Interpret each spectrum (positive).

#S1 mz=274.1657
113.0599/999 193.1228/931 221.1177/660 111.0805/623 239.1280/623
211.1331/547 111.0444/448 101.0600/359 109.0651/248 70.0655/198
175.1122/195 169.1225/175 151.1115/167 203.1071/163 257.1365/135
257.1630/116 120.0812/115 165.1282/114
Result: C13H24NO5+; most likely C13H20O5 as [M+NH4]+. No structure assigned. Confidence 0.97. RT = 2.9 min.
Candidates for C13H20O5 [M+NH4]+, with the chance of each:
- CC1CC(C)(C2OC(=O)C(C)C(O)C2C)OC1=O 0.37
- CC(=O)C1(C)CC2(O)CC(C)(C(C)=O)OC2(C)O1 0.08
- other 0.55
Peaks:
- 101.0600 = C5H9O2+ loss of C8H15NO3
- 109.0651 = C7H9O+ loss of C6H15NO4
- 111.0444 = C6H7O2+ loss of C7H17NO3
- 111.0805 = C7H11O+ loss of C6H13NO4
- 113.0599 = C6H9O2+ loss of C7H15NO3
- 151.1115 = C10H15O+ loss of C3H9NO4
- 165.1282 = C11H17O+ loss of C2H7NO4
- 169.1225 = C10H17O2+ loss of C3H7NO3
- 175.1122 = C12H15O+ loss of CH9NO4
- 193.1228 = C12H17O2+ loss of CH7NO3
- 203.1071 = C13H15O2+ loss of H9NO3
- 211.1331 = C12H19O3+ loss of CH5NO2
- 221.1177 = C13H17O3+ loss of 2 H2O + NH3
- 239.1280 = C13H19O4+ loss of H2O + NH3

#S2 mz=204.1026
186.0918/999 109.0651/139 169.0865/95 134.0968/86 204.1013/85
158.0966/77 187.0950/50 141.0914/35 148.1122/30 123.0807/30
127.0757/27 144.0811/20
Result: C12H14NO2+; most likely C12H13NO2 as [M+H]+. No structure assigned. Confidence 0.76. RT = 2.9 min.
Candidates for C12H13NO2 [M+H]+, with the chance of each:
- 3-[(phenylamino)methylidene]pentane-2,4-dione, CC(=O)C(=CNc1ccccc1)C(C)=O 0.25
- other 0.75
Peaks:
- 109.0651 = C7H9O+ loss of C5H5NO
- 134.0968 = C9H12N+ loss of C3H2O2
- 158.0966 = C11H12N+ loss of CH2O2
- 186.0918 = C12H12NO+ loss of H2O
- 204.1013 = C12H14NO2+ (precursor)

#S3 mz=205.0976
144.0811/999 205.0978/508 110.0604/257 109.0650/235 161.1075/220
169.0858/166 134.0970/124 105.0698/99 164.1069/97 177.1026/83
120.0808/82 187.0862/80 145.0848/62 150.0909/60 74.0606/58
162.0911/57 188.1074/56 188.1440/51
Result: The ion is C11H13N2O2+. Likely class: Indoles and derivatives. Confidence 1.00. RT = 3.0 min.
Peaks:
- 74.0606 = C3H8NO+ loss of C8H5NO
- 105.0698 = C8H9+ loss of C3H4N2O2
- 109.0650 = C7H9O+ loss of C4H4N2O
- 110.0604 = C6H8NO+ loss of C5H5NO
- 120.0808 = C8H10N+ loss of C3H3NO2
- 134.0970 = C9H12N+ loss of C2HNO2
- 144.0811 = C10H10N+ loss of CH3NO2
- 150.0909 = C9H12NO+ loss of C2HNO
- 161.1075 = C10H13N2+ loss of CO2
- 162.0911 = C10H12NO+ loss of HNCO
- 177.1026 = C10H13N2O+ loss of CO
- 187.0862 = C11H11N2O+ loss of H2O
- 205.0978 = C11H13N2O2+ (precursor)

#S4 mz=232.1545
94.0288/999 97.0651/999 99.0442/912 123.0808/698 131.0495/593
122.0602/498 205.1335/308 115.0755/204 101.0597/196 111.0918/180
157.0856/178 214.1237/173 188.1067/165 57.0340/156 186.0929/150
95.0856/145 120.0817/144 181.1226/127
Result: The ion is C11H22NO4+. Confidence 1.00. RT = 3.0 min.
Peaks:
- 57.0340 = C3H5O+ loss of C8H17NO3
- 95.0856 = C7H11+ loss of C4H11NO4
- 97.0651 = C6H9O+ loss of C5H13NO3
- 99.0442 = C5H7O2+ loss of C6H15NO2
- 101.0597 = C5H9O2+ loss of C6H13NO2
- 115.0755 = C6H11O2+ loss of C5H11NO2
- 123.0808 = C8H11O+ loss of C3H11NO3
- 157.0856 = C8H13O3+ loss of C3H9NO

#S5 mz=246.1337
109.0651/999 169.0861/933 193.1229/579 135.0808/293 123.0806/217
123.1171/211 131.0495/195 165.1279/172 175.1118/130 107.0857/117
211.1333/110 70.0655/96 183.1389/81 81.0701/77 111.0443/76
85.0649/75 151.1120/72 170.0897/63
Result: C11H20NO5+; most likely C11H16O5 as [M+NH4]+. No structure assigned. Confidence 0.96. RT = 3.1 min.
Peaks:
- 81.0701 = C6H9+ loss of C5H11NO5
- 85.0649 = C5H9O+ loss of C6H11NO4
- 107.0857 = C8H11+ loss of C3H9NO5
- 109.0651 = C7H9O+ loss of C4H11NO4
- 111.0443 = C6H7O2+ loss of C5H13NO3
- 123.0806 = C8H11O+ loss of C3H9NO4
- 123.1171 = C9H15+ loss of C2H5NO5
- 131.0495 = C9H7O+ loss of C2H13NO4
- 135.0808 = C9H11O+ loss of C2H9NO4
- 151.1120 = C10H15O+ loss of CH5NO4
- 169.0861 = C9H13O3+ loss of C2H7NO2

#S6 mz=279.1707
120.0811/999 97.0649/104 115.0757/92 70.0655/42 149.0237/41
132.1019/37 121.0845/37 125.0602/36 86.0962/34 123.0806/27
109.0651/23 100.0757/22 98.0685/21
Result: C15H23N2O3+; most likely C15H22N2O3 as [M+H]+. No structure assigned. Likely class: Carboxylic acids and derivatives. Confidence 0.93. RT = 3.1 min.
Candidates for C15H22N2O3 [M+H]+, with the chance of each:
- Phenylalanylisoleucine, CCC(C)C(NC(=O)C(N)Cc1ccccc1)C(=O)O 0.06
- H-Phe-Leu-OH, CC(C)CC(NC(=O)C(N)Cc1ccccc1)C(=O)O 0.05
- other 0.89
Peaks:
- 70.0655 = C4H8N+
- 97.0649 = C6H9O+ loss of C9H14N2O2
- 115.0757 = C6H11O2+ loss of C9H12N2O
- 120.0811 = C8H10N+ loss of C7H13NO3
- 149.0237 = C8H5O3+ loss of C7H18N2

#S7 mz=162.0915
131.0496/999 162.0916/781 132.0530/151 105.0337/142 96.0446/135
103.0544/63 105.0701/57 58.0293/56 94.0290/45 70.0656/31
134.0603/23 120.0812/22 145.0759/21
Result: The ion is C10H12NO+. Confidence 1.00. RT = 3.1 min.
Peaks:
- 58.0293 = C2H4NO+ loss of C8H8
- 94.0290 = C5H4NO+ loss of C5H8
- 96.0446 = C5H6NO+ loss of C5H6
- 103.0544 = C8H7+ loss of C2H5NO
- 105.0337 = C7H5O+ loss of C3H7N
- 105.0701 = C8H9+ loss of C2H3NO
- 131.0496 = C9H7O+ loss of CH5N
- 162.0916 = C10H12NO+ (precursor)

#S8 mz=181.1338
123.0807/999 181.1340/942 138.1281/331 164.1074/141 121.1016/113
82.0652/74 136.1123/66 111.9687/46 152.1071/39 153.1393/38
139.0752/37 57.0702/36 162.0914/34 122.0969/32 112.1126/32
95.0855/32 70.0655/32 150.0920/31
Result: The ion is C10H17N2O+. Confidence 0.98. RT = 3.1 min.
Peaks:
- 82.0652 = C5H8N+ loss of C5H9NO
- 121.1016 = C9H13+ loss of CH4N2O
- 123.0807 = C8H11O+ loss of C2H6N2
- 136.1123 = C9H14N+ loss of CH3NO
- 138.1281 = C9H16N+ loss of HNCO
- 164.1074 = C10H14NO+ loss of NH3
- 181.1340 = C10H17N2O+ (precursor)

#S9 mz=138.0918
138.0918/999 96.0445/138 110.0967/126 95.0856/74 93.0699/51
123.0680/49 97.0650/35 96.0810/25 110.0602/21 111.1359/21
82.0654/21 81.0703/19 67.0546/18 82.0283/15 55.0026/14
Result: The ion is C8H12NO+. Confidence 0.98. RT = 3.1 min.
Peaks:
- 67.0546 = C5H7+ loss of C3H5NO
- 81.0703 = C6H9+ loss of C2H3NO
- 82.0283 = C4H4NO+ loss of C4H8
- 82.0654 = C5H8N+ loss of C3H4O
- 93.0699 = C7H9+ loss of CH3NO
- 95.0856 = C7H11+ loss of HNCO
- 96.0445 = C5H6NO+ loss of C3H6
- 96.0810 = C6H10N+ loss of C2H2O
- 97.0650 = C6H9O+ loss of C2H3N
- 110.0602 = C6H8NO+ loss of C2H4
- 110.0967 = C7H12N+ loss of CO
- 123.0680 = C7H9NO+•
- 138.0918 = C8H12NO+ (precursor)

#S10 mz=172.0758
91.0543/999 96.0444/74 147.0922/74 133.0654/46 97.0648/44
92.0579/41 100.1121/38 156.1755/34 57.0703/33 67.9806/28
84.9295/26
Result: The ion is C11H10NO+. Confidence 0.99. RT = 3.1 min.
Peaks:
- 91.0543 = C7H7+ loss of C4H3NO
- 96.0444 = C5H6NO+ loss of C6H4
- 133.0654 = C9H9O+ loss of C2HN

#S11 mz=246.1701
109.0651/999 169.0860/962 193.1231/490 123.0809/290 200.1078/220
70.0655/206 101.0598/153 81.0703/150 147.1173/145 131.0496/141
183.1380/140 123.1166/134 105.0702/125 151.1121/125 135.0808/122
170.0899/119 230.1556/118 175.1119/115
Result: The ion is C12H24NO4+. Confidence 1.00. RT = 3.1 min.
Peaks:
- 81.0703 = C6H9+ loss of C6H15NO4
- 101.0598 = C5H9O2+ loss of C7H15NO2
- 105.0702 = C8H9+ loss of C4H15NO4
- 109.0651 = C7H9O+ loss of C5H15NO3
- 123.0809 = C8H11O+ loss of C4H13NO3
- 123.1166 = C9H15+ loss of C3H9NO4
- 131.0496 = C9H7O+ loss of C3H17NO3
- 135.0808 = C9H11O+ loss of C3H13NO3
- 147.1173 = C11H15+ loss of CH9NO4
- 151.1121 = C10H15O+ loss of C2H9NO3
- 169.0860 = C9H13O3+ loss of C3H11NO
- 175.1119 = C12H15O+ loss of H9NO3
- 183.1380 = C11H19O2+ loss of CH5NO2
- 193.1231 = C12H17O2+ loss of 2 H2O + NH3

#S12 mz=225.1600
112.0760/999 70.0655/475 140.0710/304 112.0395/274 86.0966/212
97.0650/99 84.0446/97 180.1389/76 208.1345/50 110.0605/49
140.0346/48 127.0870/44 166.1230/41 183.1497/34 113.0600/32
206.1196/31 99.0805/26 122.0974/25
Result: The ion is C12H21N2O2+. Confidence 0.99. RT = 3.1 min.
Peaks:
- 70.0655 = C4H8N+ loss of C8H13NO2
- 84.0446 = C4H6NO+ loss of C8H15NO
- 86.0966 = C5H12N+ loss of C7H9NO2
- 97.0650 = C6H9O+ loss of C6H12N2O
- 110.0605 = C6H8NO+ loss of C6H13NO
- 112.0395 = C5H6NO2+ loss of C7H15N
- 112.0760 = C6H10NO+ loss of C6H11NO
- 127.0870 = C6H11N2O+ loss of C6H10O
- 140.0710 = C7H10NO2+ loss of C5H11N
- 166.1230 = C10H16NO+ loss of C2H5NO
- 180.1389 = C11H18NO+ loss of CH3NO
- 208.1345 = C12H18NO2+ loss of NH3

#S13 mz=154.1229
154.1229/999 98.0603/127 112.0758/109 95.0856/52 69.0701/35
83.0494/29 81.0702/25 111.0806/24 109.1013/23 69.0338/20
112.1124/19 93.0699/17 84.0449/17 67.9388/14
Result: The ion is C9H16NO+. Confidence 1.00. RT = 3.2 min.
Peaks:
- 69.0338 = C4H5O+ loss of C5H11N
- 69.0701 = C5H9+ loss of C4H7NO
- 81.0702 = C6H9+ loss of C3H7NO
- 83.0494 = C5H7O+ loss of C4H9N
- 84.0449 = C4H6NO+ loss of C5H10
- 93.0699 = C7H9+ loss of C2H7NO
- 95.0856 = C7H11+ loss of C2H5NO
- 98.0603 = C5H8NO+ loss of C4H8
- 109.1013 = C8H13+ loss of CH3NO
- 111.0806 = C7H11O+ loss of C2H5N
- 112.0758 = C6H10NO+ loss of C3H6
- 112.1124 = C7H14N+ loss of C2H2O
- 154.1229 = C9H16NO+ (precursor)

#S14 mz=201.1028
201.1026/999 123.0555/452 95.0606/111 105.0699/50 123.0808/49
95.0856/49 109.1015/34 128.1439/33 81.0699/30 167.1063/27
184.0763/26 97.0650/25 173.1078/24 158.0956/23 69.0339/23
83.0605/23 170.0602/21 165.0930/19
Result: The ion is C12H13N2O+. Confidence 0.96. RT = 3.2 min.
Peaks:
- 69.0339 = C4H5O+ loss of C8H8N2
- 81.0699 = C6H9+ loss of C6H4N2O
- 83.0605 = C4H7N2+ loss of C8H6O
- 95.0606 = C5H7N2+ loss of C7H6O
- 105.0699 = C8H9+ loss of C4H4N2O
- 123.0555 = C6H7N2O+ loss of C6H6
- 123.0808 = C8H11O+ loss of C4H2N2
- 170.0602 = C11H8NO+ loss of CH5N
- 173.1078 = C11H13N2+ loss of CO
- 184.0763 = C12H10NO+ loss of NH3
- 201.1026 = C12H13N2O+ (precursor)

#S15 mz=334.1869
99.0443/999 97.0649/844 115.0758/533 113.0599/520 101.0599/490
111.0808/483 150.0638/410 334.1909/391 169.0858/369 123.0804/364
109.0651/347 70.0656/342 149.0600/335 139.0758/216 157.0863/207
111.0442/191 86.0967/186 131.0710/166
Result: The ion is C15H28NO7+. Confidence 0.98. RT = 3.2 min.
Peaks:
- 97.0649 = C6H9O+
- 99.0443 = C5H7O2+
- 101.0599 = C5H9O2+
- 109.0651 = C7H9O+
- 111.0442 = C6H7O2+
- 111.0808 = C7H11O+
- 113.0599 = C6H9O2+
- 115.0758 = C6H11O2+
- 123.0804 = C8H11O+
- 131.0710 = C6H11O3+
- 139.0758 = C8H11O2+ loss of C7H17NO5
- 149.0600 = C9H9O2+ loss of C6H19NO5
- 157.0863 = C8H13O3+ loss of C7H15NO4
- 169.0858 = C9H13O3+ loss of C6H15NO4

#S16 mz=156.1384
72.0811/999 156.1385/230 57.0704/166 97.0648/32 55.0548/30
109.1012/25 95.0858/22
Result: C9H18NO+; most likely C9H17NO as [M+H]+. No structure assigned. Confidence 0.85. RT = 3.2 min.
Peaks:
- 57.0704 = C4H9+ loss of C5H9NO
- 72.0811 = C4H10N+ loss of C5H8O
- 156.1385 = C9H18NO+ (precursor)

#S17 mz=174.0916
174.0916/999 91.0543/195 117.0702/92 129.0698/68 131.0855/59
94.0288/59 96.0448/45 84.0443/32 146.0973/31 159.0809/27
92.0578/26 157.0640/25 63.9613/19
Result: The ion is C11H12NO+. Confidence 1.00. RT = 3.2 min.
Peaks:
- 84.0443 = C4H6NO+ loss of C7H6
- 91.0543 = C7H7+ loss of C4H5NO
- 94.0288 = C5H4NO+ loss of C6H8
- 96.0448 = C5H6NO+ loss of C6H6
- 117.0702 = C9H9+ loss of C2H3NO
- 129.0698 = C10H9+ loss of CH3NO
- 131.0855 = C10H11+ loss of HNCO
- 146.0973 = C10H12N+ loss of CO
- 174.0916 = C11H12NO+ (precursor)

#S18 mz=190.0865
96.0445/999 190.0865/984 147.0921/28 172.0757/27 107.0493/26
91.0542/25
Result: The ion is C11H12NO2+. Confidence 0.97. RT = 3.2 min.
Peaks:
- 96.0445 = C5H6NO+ loss of C6H6O
- 190.0865 = C11H12NO2+ (precursor)

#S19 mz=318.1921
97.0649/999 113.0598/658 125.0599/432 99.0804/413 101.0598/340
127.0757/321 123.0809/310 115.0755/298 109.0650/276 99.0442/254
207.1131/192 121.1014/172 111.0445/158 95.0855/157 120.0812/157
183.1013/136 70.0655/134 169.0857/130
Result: C15H28NO6+; most likely C15H24O6 as [M+NH4]+. No structure assigned. Confidence 0.92. RT = 3.3 min.
Peaks:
- 95.0855 = C7H11+
- 97.0649 = C6H9O+
- 99.0442 = C5H7O2+
- 99.0804 = C6H11O+
- 101.0598 = C5H9O2+
- 109.0650 = C7H9O+
- 111.0445 = C6H7O2+
- 113.0598 = C6H9O2+
- 115.0755 = C6H11O2+
- 121.1014 = C9H13+ loss of C6H15NO6
- 123.0809 = C8H11O+ loss of C7H17NO5
- 125.0599 = C7H9O2+ loss of C8H19NO4
- 127.0757 = C7H11O2+ loss of C8H17NO4
- 169.0857 = C9H13O3+ loss of C6H15NO3
- 183.1013 = C10H15O3+ loss of C5H13NO3

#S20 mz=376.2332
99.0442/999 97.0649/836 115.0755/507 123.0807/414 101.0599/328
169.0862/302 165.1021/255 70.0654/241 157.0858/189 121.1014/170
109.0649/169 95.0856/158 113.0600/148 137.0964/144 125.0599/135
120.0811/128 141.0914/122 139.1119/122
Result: The ion is C18H34NO7+. Confidence 0.98. RT = 3.3 min.
Peaks:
- 95.0856 = C7H11+
- 97.0649 = C6H9O+
- 99.0442 = C5H7O2+
- 101.0599 = C5H9O2+
- 109.0649 = C7H9O+
- 113.0600 = C6H9O2+
- 115.0755 = C6H11O2+
- 121.1014 = C9H13+
- 123.0807 = C8H11O+
- 125.0599 = C7H9O2+
- 137.0964 = C9H13O+
- 139.1119 = C9H15O+
- 141.0914 = C8H13O2+
- 157.0858 = C8H13O3+
- 169.0862 = C9H13O3+

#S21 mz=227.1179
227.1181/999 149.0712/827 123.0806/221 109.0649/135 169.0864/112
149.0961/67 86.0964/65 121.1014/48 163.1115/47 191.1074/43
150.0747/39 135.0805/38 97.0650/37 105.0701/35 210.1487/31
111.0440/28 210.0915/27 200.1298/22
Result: The ion is C14H15N2O+. Confidence 0.92. RT = 3.3 min.
Peaks:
- 97.0650 = C6H9O+ loss of C8H6N2
- 105.0701 = C8H9+ loss of C6H6N2O
- 109.0649 = C7H9O+ loss of C7H6N2
- 123.0806 = C8H11O+ loss of C6H4N2
- 135.0805 = C9H11O+ loss of C5H4N2
- 149.0712 = C8H9N2O+ loss of C6H6
- 149.0961 = C10H13O+ loss of C4H2N2
- 227.1181 = C14H15N2O+ (precursor)

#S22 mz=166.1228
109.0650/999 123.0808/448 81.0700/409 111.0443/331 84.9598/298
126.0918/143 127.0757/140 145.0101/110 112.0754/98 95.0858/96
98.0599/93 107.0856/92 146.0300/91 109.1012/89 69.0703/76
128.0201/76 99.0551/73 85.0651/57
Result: The ion is C10H16NO+. Confidence 0.99. RT = 3.4 min.
Peaks:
- 69.0703 = C5H9+ loss of C5H7NO
- 81.0700 = C6H9+ loss of C4H7NO
- 85.0651 = C5H9O+ loss of C5H7N
- 95.0858 = C7H11+ loss of C3H5NO
- 98.0599 = C5H8NO+ loss of C5H8
- 107.0856 = C8H11+ loss of C2H5NO
- 109.0650 = C7H9O+ loss of C3H7N
- 109.1012 = C8H13+ loss of C2H3NO
- 112.0754 = C6H10NO+ loss of C4H6
- 123.0808 = C8H11O+ loss of C2H5N
- 126.0918 = C7H12NO+ loss of C3H4

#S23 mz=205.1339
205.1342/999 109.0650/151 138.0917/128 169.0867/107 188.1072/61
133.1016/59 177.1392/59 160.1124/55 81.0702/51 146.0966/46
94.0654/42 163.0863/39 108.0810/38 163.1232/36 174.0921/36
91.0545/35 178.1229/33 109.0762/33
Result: The ion is C12H17N2O+. Confidence 0.97. RT = 3.5 min.
Peaks:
- 81.0702 = C6H9+ loss of C6H8N2O
- 91.0545 = C7H7+ loss of C5H10N2O
- 94.0654 = C6H8N+ loss of C6H9NO
- 108.0810 = C7H10N+ loss of C5H7NO
- 109.0650 = C7H9O+ loss of C5H8N2
- 109.0762 = C6H9N2+ loss of C6H8O
- 133.1016 = C10H13+ loss of C2H4N2O
- 138.0917 = C8H12NO+ loss of C4H5N
- 146.0966 = C10H12N+ loss of C2H5NO
- 160.1124 = C11H14N+ loss of CH3NO
- 163.0863 = C9H11N2O+ loss of C3H6
- 163.1232 = C10H15N2+ loss of C2H2O
- 174.0921 = C11H12NO+ loss of CH5N
- 177.1392 = C11H17N2+ loss of CO
- 178.1229 = C11H16NO+ loss of HCN
- 188.1072 = C12H14NO+ loss of NH3
- 205.1342 = C12H17N2O+ (precursor)

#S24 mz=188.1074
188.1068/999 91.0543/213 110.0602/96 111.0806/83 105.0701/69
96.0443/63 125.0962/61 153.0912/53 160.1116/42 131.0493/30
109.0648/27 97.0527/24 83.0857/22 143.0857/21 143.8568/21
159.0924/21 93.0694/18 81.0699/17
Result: The ion is C12H14NO+. Confidence 0.98. RT = 3.5 min.
Peaks:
- 81.0699 = C6H9+ loss of C6H5NO
- 83.0857 = C6H11+ loss of C6H3NO
- 91.0543 = C7H7+ loss of C5H7NO
- 93.0694 = C7H9+ loss of C5H5NO
- 96.0443 = C5H6NO+ loss of C7H8
- 105.0701 = C8H9+ loss of C4H5NO
- 109.0648 = C7H9O+ loss of C5H5N
- 110.0602 = C6H8NO+ loss of C6H6
- 111.0806 = C7H11O+ loss of C5H3N
- 131.0493 = C9H7O+ loss of C3H7N
- 143.0857 = C11H11+ loss of CH3NO
- 160.1116 = C11H14N+ loss of CO
- 188.1068 = C12H14NO+ (precursor)

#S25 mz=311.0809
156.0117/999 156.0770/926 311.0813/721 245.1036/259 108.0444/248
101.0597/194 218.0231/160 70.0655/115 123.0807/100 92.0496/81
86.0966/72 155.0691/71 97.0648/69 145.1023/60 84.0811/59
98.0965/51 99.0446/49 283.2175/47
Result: Level 3: C12H14N4O4S | [M+H]+ | Sulfadimethoxine or isomer | COc1cc(NS(=O)(=O)c2ccc(N)cc2)nc(OC)n1 The isomer Sulfadoxine (COc1ncnc(NS(=O)(=O)c2ccc(N)cc2)c1OC) fits about as well. Class: Benzene and substituted derivatives. RT = 3.5 min.
Peaks:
- 92.0496 = C6H6N+
- 108.0444 = C6H6NO+
- 156.0117 = C6H6NO2S+ loss of C6H9N3O2
- 156.0770 = C6H10N3O2+ loss of C6H5NO2S
- 218.0231 = C6H8N3O4S+ loss of C6H7N
- 245.1036 = C12H13N4O2+ loss of H2O2S
- 311.0813 = C12H15N4O4S+ (precursor)

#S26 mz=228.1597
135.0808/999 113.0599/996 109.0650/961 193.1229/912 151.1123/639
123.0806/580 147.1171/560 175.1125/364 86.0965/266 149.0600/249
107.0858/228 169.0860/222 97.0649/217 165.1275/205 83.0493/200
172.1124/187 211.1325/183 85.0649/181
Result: The ion is C12H22NO3+. Confidence 1.00. RT = 3.5 min.
Peaks:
- 83.0493 = C5H7O+ loss of C7H15NO2
- 85.0649 = C5H9O+ loss of C7H13NO2
- 97.0649 = C6H9O+ loss of C6H13NO2
- 107.0858 = C8H11+ loss of C4H11NO3
- 109.0650 = C7H9O+ loss of C5H13NO2
- 113.0599 = C6H9O2+ loss of C6H13NO
- 123.0806 = C8H11O+ loss of C4H11NO2
- 135.0808 = C9H11O+ loss of C3H11NO2
- 147.1171 = C11H15+ loss of CH7NO3
- 151.1123 = C10H15O+ loss of C2H7NO2
- 165.1275 = C11H17O+ loss of CH5NO2
- 169.0860 = C9H13O3+ loss of C3H9N
- 175.1125 = C12H15O+ loss of 2 H2O + NH3
- 193.1229 = C12H17O2+ loss of H2O + NH3
- 211.1325 = C12H19O3+ loss of NH3

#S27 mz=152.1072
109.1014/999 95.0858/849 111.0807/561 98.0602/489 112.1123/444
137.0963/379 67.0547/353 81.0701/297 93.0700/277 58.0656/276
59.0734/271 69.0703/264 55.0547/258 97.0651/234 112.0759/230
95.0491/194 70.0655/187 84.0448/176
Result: The ion is C9H14NO+. Confidence 0.97. RT = 3.5 min.
Peaks:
- 55.0547 = C4H7+ loss of C5H7NO
- 58.0656 = C3H8N+ loss of C6H6O
- 67.0547 = C5H7+ loss of C4H7NO
- 69.0703 = C5H9+ loss of C4H5NO
- 70.0655 = C4H8N+ loss of C5H6O
- 81.0701 = C6H9+ loss of C3H5NO
- 84.0448 = C4H6NO+ loss of C5H8
- 93.0700 = C7H9+ loss of C2H5NO
- 95.0491 = C6H7O+ loss of C3H7N
- 95.0858 = C7H11+ loss of C2H3NO
- 97.0651 = C6H9O+ loss of C3H5N
- 98.0602 = C5H8NO+ loss of C4H6
- 109.1014 = C8H13+ loss of HNCO
- 111.0807 = C7H11O+ loss of C2H3N
- 112.0759 = C6H10NO+ loss of C3H4

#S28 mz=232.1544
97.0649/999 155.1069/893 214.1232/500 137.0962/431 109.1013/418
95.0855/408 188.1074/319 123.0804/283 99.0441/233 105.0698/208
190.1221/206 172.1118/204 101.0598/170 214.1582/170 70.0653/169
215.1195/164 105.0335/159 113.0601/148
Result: C11H22NO4+; most likely C11H18O4 as [M+NH4]+. No structure assigned. Confidence 0.92. RT = 3.6 min.
Peaks:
- 95.0855 = C7H11+ loss of C4H11NO4
- 97.0649 = C6H9O+ loss of C5H13NO3
- 99.0441 = C5H7O2+ loss of C6H15NO2
- 101.0598 = C5H9O2+ loss of C6H13NO2
- 105.0335 = C7H5O+ loss of C4H17NO3
- 105.0698 = C8H9+ loss of C3H13NO4
- 109.1013 = C8H13+ loss of C3H9NO4
- 113.0601 = C6H9O2+ loss of C5H13NO2
- 123.0804 = C8H11O+ loss of C3H11NO3
- 137.0962 = C9H13O+ loss of C2H9NO3
- 155.1069 = C9H15O2+ loss of C2H7NO2

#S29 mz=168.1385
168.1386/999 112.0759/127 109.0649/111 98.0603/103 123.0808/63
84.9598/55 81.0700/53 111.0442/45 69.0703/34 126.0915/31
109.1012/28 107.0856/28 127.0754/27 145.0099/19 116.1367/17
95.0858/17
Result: The ion is C10H18NO+. Confidence 1.00. RT = 3.6 min.
Peaks:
- 69.0703 = C5H9+ loss of C5H9NO
- 81.0700 = C6H9+ loss of C4H9NO
- 95.0858 = C7H11+ loss of C3H7NO
- 98.0603 = C5H8NO+ loss of C5H10
- 107.0856 = C8H11+ loss of C2H7NO
- 109.0649 = C7H9O+ loss of C3H9N
- 109.1012 = C8H13+ loss of C2H5NO
- 112.0759 = C6H10NO+ loss of C4H8
- 123.0808 = C8H11O+ loss of C2H7N
- 126.0915 = C7H12NO+ loss of C3H6
- 168.1386 = C10H18NO+ (precursor)

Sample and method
Species: Homo sapiens
Mass spectrometer: Q Exactive
Preparation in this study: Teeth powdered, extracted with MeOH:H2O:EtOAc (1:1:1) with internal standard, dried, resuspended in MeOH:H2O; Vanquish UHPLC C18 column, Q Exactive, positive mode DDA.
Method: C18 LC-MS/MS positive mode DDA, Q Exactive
Treatment: hydrogen peroxide bleaching
Material: tooth crown (enamel and dentin)
Study: phase 3 300 human teeth samples
Repository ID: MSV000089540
